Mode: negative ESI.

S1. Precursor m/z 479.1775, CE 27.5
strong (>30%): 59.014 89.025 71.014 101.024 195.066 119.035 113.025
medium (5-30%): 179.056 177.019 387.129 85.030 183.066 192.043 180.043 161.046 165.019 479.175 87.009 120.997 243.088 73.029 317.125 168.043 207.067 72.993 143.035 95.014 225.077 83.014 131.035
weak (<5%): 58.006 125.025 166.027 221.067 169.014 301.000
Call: The ion is C20H31O13-. Estimated probability 0.99.
Peak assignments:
  59.014: C2H3O2-
  71.014: C3H3O2-
  72.993: C2HO3-
  73.029: C3H5O2-
  83.014: C4H3O2-
  85.030: C4H5O2-
  87.009: C3H3O3-
  89.025: C3H5O3-
  95.014: C5H3O2-
  101.024: C4H5O3-
  113.025: C5H5O3-
  119.035: C4H7O4-
  125.025: C6H5O3-
  131.035: C5H7O4-
  143.035: C6H7O4-
  161.046: C6H9O5-
  165.019: C8H5O4-
  177.019: C9H5O4-
  179.056: C6H11O6-
  180.043: C9H8O4-•
  183.066: C9H11O4-
  192.043: C10H8O4-•
  195.066: C10H11O4-
  207.067: C11H11O4-
  225.077: C11H13O5-
  243.088: C11H15O6-
  317.125: C14H21O8-
  387.129: C17H23O10- (C3H8O3 lost)
  479.175: precursor

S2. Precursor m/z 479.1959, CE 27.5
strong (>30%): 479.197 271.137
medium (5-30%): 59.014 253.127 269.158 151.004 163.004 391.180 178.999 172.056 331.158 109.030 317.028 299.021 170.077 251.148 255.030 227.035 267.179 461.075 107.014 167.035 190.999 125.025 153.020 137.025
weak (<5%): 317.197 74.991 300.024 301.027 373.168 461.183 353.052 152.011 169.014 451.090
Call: Formula only (level 4): C21H36O10S, [M-H]-.
Peak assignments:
  59.014: C2H3O2-
  74.991: C2H3OS-
  109.030: C6H5O2-
  125.025: C6H5O3-
  137.025: C7H5O3-
  152.011: C7H4O4-•
  153.020: C7H5O4-
  167.035: C8H7O4-
  169.014: C7H5O5-
  227.035: C13H7O4-
  251.148: C15H23OS-
  253.127: C14H21O2S-
  267.179: C16H27OS-
  269.158: C15H25O2S-
  271.137: C14H23O3S-
  317.197: C16H29O6-
  331.158: C16H27O5S-
  391.180: C18H31O7S- (C3H4O3 lost)
  479.197: precursor

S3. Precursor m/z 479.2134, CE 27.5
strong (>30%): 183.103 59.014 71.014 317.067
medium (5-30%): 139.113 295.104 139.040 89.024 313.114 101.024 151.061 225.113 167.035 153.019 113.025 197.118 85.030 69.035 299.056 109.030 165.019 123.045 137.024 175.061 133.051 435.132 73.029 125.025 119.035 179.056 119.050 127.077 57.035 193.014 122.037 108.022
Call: The ion is C21H35O12-. Estimated probability 0.99.
Peak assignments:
  57.035: C3H5O-
  59.014: C2H3O2-
  69.035: C4H5O-
  71.014: C3H3O2-
  73.029: C3H5O2-
  85.030: C4H5O2-
  89.024: C3H5O3-
  101.024: C4H5O3-
  109.030: C6H5O2-
  113.025: C5H5O3-
  119.035: C4H7O4-
  119.050: C8H7O-
  123.045: C7H7O2-
  125.025: C6H5O3-
  127.077: C7H11O2-
  133.051: C5H9O4-
  137.024: C7H5O3-
  139.040: C7H7O3-
  139.113: C9H15O-
  151.061: C5H11O5-
  153.019: C7H5O4-
  165.019: C8H5O4-
  167.035: C8H7O4-
  175.061: C7H11O5-
  179.056: C6H11O6-
  183.103: C10H15O3-
  193.014: C9H5O5-
  197.118: C11H17O3-
  225.113: C12H17O4-
  295.104: C11H19O9-
  313.114: C11H21O10-

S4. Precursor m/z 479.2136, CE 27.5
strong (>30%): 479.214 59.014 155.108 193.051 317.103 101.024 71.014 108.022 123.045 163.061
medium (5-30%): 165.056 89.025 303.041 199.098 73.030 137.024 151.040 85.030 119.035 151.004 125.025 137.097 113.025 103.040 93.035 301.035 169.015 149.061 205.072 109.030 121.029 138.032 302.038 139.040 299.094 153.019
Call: Tentative composition C21H35O12-. Estimated probability 0.84.
Peak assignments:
  59.014: C2H3O2-
  71.014: C3H3O2-
  73.030: C3H5O2-
  85.030: C4H5O2-
  89.025: C3H5O3-
  93.035: C6H5O-
  101.024: C4H5O3-
  103.040: C4H7O3-
  108.022: C6H4O2-•
  109.030: C6H5O2-
  113.025: C5H5O3-
  119.035: C4H7O4-
  121.029: C7H5O2-
  123.045: C7H7O2-
  125.025: C6H5O3-
  137.024: C7H5O3-
  137.097: C9H13O-
  139.040: C7H7O3-
  149.061: C9H9O2-
  151.040: C8H7O3-
  153.019: C7H5O4-
  155.108: C9H15O2-
  163.061: C6H11O5-
  165.056: C9H9O3-
  169.015: C7H5O5-
  193.051: C10H9O4-
  199.098: C10H15O4-
  205.072: C8H13O6-
  479.214: precursor

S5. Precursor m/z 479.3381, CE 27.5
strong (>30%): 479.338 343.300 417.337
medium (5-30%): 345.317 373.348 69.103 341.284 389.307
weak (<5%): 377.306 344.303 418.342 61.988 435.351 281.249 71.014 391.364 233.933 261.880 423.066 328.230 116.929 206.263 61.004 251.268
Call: Likely formula C28H48O6 ([M-H]-, ion C28H47O6-). Estimated probability 0.93.
Peak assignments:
  343.300: C24H39O-
  345.317: C24H41O-
  373.348: C26H45O-
  377.306: C24H41O3-
  389.307: C25H41O3- (C3H6O3 lost)
  417.337: C27H45O3- (CH2O3 lost)
  479.338: precursor

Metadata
Species named by the depositors: Callistemon rigidus
MS platform: Q Exactive
Title: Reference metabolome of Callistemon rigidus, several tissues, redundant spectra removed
